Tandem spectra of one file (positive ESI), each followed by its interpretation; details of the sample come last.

Spectrum(SpectrumId="S1", Charge="1+", Precursor=218.2116, msms={57.0704: (2, "C4H9+ (C8H19NO2 lost)"), 59.0495: 1, 70.0654: 3, 71.0858: (2, "C5H11+ (C7H17NO2 lost)"), 87.0441: (18, "C4H7O2+ (C8H21N lost)"), 88.0757: 8, 102.0912: 2, 106.0863: 6, 128.9504: 1, 153.9368: 1, 172.9522: 2, 177.0184: 1, 177.0904: 1, 200.2007: (7, "C12H26NO+ (H2O lost)"), 218.2116: (100, "C12H28NO2+ (precursor)")})
ID: Composition C12H28NO2+; not identified further. (p = 1.00). RT = 144 s

Spectrum(SpectrumId="S2", Charge="1+", Precursor=487.2736, msms={73.0287: (100, "C3H5O2+"), 89.0597: (83, "C4H9O2+"), 133.0859: 36, 177.1124: (8, "C8H17O4+")})
ID: Composition C21H43O12+; not identified further. This ion alone may not settle the call. (p = 0.92). RT = 500 s

Spectrum(SpectrumId="S3", Charge="1+", Precursor=377.1783, msms={57.0704: (29, "C4H9+"), 73.0287: (3, "C3H5O2+"), 80.9479: 11, 100.0759: 3, 156.1383: 17, 191.0018: 1, 247.8141: 1, 295.1619: 1, 377.1785: (100, "C15H30NaO9+ (precursor)")})
ID: Ion C15H30NaO9+, likely [M+Na]+ of C15H30O9; structure open. Class: Carboxylic acids and derivatives. This ion alone may not settle the call. (p = 0.92). RT = 338 s

Spectrum(SpectrumId="S4", Charge="1+", Precursor=487.2753, msms={73.0287: (100, "C3H5O2+"), 80.9481: 11, 87.0442: (5, "C4H7O2+"), 89.0598: (73, "C4H9O2+"), 133.0860: 39, 177.1125: (7, "C8H17O4+"), 205.1072: (6, "C9H17O5+")})
ID: Composition C21H43O12+; not identified further. This ion alone may not settle the call. (p = 0.92). RT = 321 s

Spectrum(SpectrumId="S5", Charge="1+", Precursor=415.2500, msms={73.0286: (15, "C3H5O2+"), 87.0441: (6, "C4H7O2+"), 89.0597: (100, "C4H9O2+"), 133.0859: 54, 177.1122: (11, "C8H17O4+"), 371.2275: (4, "C16H35O9+ (C2H4O lost)")})
ID: Best ion formula, uncertain: C18H39O10+. Possibly formed in the source. (p = 0.78). RT = 337 s

Spectrum(SpectrumId="S6", Charge="1+", Precursor=350.3267, msms={57.0704: (21, "C4H9+"), 71.0858: (19, "C5H11+"), 73.0288: (12, "C3H5O2+"), 80.9479: 14, 85.1014: (16, "C6H13+"), 87.0442: (31, "C4H7O2+"), 89.0598: 100, 133.0863: 24, 151.0967: (75, "C6H15O4+ (C13H29N lost)"), 333.3008: (9, "C19H41O4+ (NH3 lost)")})
ID: Ion C19H44NO4+, likely [M+NH4]+ of C19H40O4; structure open. (p = 0.94). RT = 314 s.
Chance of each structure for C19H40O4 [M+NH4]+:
- 2-[2-(2-tridecoxyethoxy)ethoxy]ethanol, CCCCCCCCCCCCCOCCOCCOCCO, p=0.45
- 2-[2-[2-(11-methyldodecoxy)ethoxy]ethoxy]ethanol, CC(C)CCCCCCCCCCOCCOCCOCCO, p=0.04
- none of these, p=0.51

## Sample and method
Mass spectrometer: Q Exactive
Run type: blank
Method: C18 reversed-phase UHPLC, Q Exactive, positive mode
Title: EMP 500 Metabolomics
